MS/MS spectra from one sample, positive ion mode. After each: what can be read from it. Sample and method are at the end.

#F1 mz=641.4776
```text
'87.044': 34
'89.060': 699 (C4H9O2+)
'90.064': 33
'133.085': 529 (C6H13O3+)
'134.089': 36
'177.111': 232 (C8H17O4+)
'221.138': 83 (C10H21O5+)
'265.164': 60 (C12H25O6+)
'309.191': 34
'353.217': 21
'371.228': 35
'415.252': 35
'459.279': 1000 (C20H43O11+)
'460.283': 216
'461.285': 40
'641.481': 21 (C33H69O11+ precursor)
```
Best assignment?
C33H69O11+; most likely C33H68O11 as [M+H]+. No structure assigned. Class: Organooxygen compounds. It comes off at 13.6 min.
Chance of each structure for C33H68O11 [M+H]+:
- CCCCCCCCCCCC(C)OCCOCCOCCOCCOCCOCCOCCOCCOCCOCCO, p=24%
- C13-Alcohol-10-ethoxylate, CCCCCCCCCCCCCOCCOCCOCCOCCOCCOCCOCCOCCOCCOCCO, p=4%
- not listed, p=72%

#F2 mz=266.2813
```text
'81.070': 45 (C6H9+)
'95.085': 74 (C7H11+)
'98.984': 71
'109.101': 38 (C8H13+)
'266.284': 1000 (C18H36N+ precursor)
```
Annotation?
Ion formula C18H36N+; adduct and structure open. It comes off at 11.7 min.

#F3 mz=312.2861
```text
'67.055': 34
'69.070': 28
'81.070': 122 (C6H9+)
'83.086': 84 (C6H11+)
'95.085': 190 (C7H11+)
'97.101': 61 (C7H13+)
'109.101': 83 (C8H13+)
'123.117': 25
'266.284': 1000 (C18H36N+ (CH2O2 lost))
'267.287': 183
'312.289': 873 (C19H38NO2+ precursor)
```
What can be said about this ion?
C19H38NO2+; most likely C19H37NO2 as [M+H]+. No structure assigned. Class: Carboxylic acids and derivatives. It comes off at 11.7 min.

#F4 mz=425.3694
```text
'84.081': 755 (C5H10N+)
'85.085': 46
'129.102': 256 (C6H13N2O+)
'130.087': 386 (C6H12NO2+)
'147.113': 117 (C6H15N2O2+)
'425.373': 1000 (C25H49N2O3+ precursor)
```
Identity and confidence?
C25H49N2O3+; most likely C25H48N2O3 as [M+H]+. No structure assigned. Class: Carboxylic acids and derivatives. It comes off at 12.4 min.

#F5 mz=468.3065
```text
'81.070': 119 (C6H9+)
'85.065': 46 (C5H9O+)
'93.070': 71 (C7H9+)
'95.086': 45 (C7H11+)
'105.070': 28
'106.065': 58 (C7H8N+)
'107.085': 40 (C8H11+)
'109.065': 26
'121.100': 32
'123.116': 24
'127.075': 49 (C7H11O2+)
'133.101': 26
'134.060': 190 (C8H8NO+)
'135.117': 54 (C10H15+)
'147.116': 25
'149.132': 30
'150.054': 1000 (C8H8NO2+)
'151.058': 81
'177.126': 27
'190.086': 59 (C11H12NO2+)
'274.181': 49 (C17H24NO2+)
'432.289': 277 (C29H38NO2+ (2 H2O lost))
'433.291': 86
'450.299': 313 (C29H40NO3+ (H2O lost))
'451.302': 86
'468.308': 81 (C29H42NO4+ precursor)
```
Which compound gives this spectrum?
C29H42NO4+; most likely C29H41NO4 as [M+H]+. No structure assigned. Class: Prenol lipids. It comes off at 13.1 min.
Chance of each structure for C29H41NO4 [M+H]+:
- Xanthomonic acid, CC(=CCCC(C)=CCc1cc(C(=O)O)ccc1N)CCC=C(C)CCC=C(C)CCC(=O)O, p=48%
- not listed, p=52%

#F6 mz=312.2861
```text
'81.070': 83 (C6H9+)
'83.085': 72 (C6H11+)
'95.085': 149 (C7H11+)
'97.101': 27
'109.101': 72 (C8H13+)
'266.284': 964 (C18H36N+ (CH2O2 lost))
'267.287': 218
'312.290': 1000 (C19H38NO2+ precursor)
```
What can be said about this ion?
C19H38NO2+; most likely C19H37NO2 as [M+H]+. No structure assigned. It comes off at 11.7 min.

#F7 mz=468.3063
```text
'79.054': 22
'81.070': 118 (C6H9+)
'85.065': 57 (C5H9O+)
'93.070': 49 (C7H9+)
'95.085': 36
'105.069': 20
'106.065': 72 (C7H8N+)
'107.085': 46 (C8H11+)
'109.065': 34
'121.101': 37
'127.075': 56 (C7H11O2+)
'133.100': 22
'134.059': 172 (C8H8NO+)
'135.116': 60 (C10H15+)
'149.132': 26
'150.054': 1000 (C8H8NO2+)
'151.057': 78
'159.117': 29
'177.126': 20
'190.086': 58 (C11H12NO2+)
'274.179': 39
'432.288': 214 (C29H38NO2+ (2 H2O lost))
'433.292': 63
'450.299': 253 (C29H40NO3+ (H2O lost))
'451.302': 85
'468.310': 65 (C29H42NO4+ precursor)
```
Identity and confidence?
C29H42NO4+; most likely C29H41NO4 as [M+H]+. No structure assigned. It comes off at 13.1 min.
Chance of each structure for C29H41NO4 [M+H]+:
- Xanthomonic acid, CC(=CCCC(C)=CCc1cc(C(=O)O)ccc1N)CCC=C(C)CCC=C(C)CCC(=O)O, p=48%
- not listed, p=52%

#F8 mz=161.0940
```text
'77.039': 39 (C6H5+ (C5H8O lost))
'91.054': 84 (C7H7+ (C4H6O lost))
'93.070': 28 (C7H9+ (C4H4O lost))
'103.054': 68 (C8H7+ (C3H6O lost))
'105.070': 219 (C8H9+ (C3H4O lost))
'106.073': 29
'115.054': 28 (C9H7+ (C2H6O lost))
'117.070': 75 (C9H9+ (C2H4O lost))
'121.065': 240 (C8H9O+ (C3H4 lost))
'128.061': 84
'131.049': 194 (C9H7O+ (C2H6 lost))
'132.052': 43
'133.100': 88 (C10H13+ (CO lost))
'145.064': 164 (C10H9O+ (CH4 lost))
'146.072': 292
'147.075': 30
'161.096': 1000 (C11H13O+ precursor)
```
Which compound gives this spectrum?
Ion formula C11H13O+; adduct and structure open. It comes off at 12.1 min.

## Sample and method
Source: Burkholderia
Mass spectrometer: impact
Run details: medium: LB; time: 48 h; extract: ethyl acetate
Project: Burkholderia trimethoprim LB
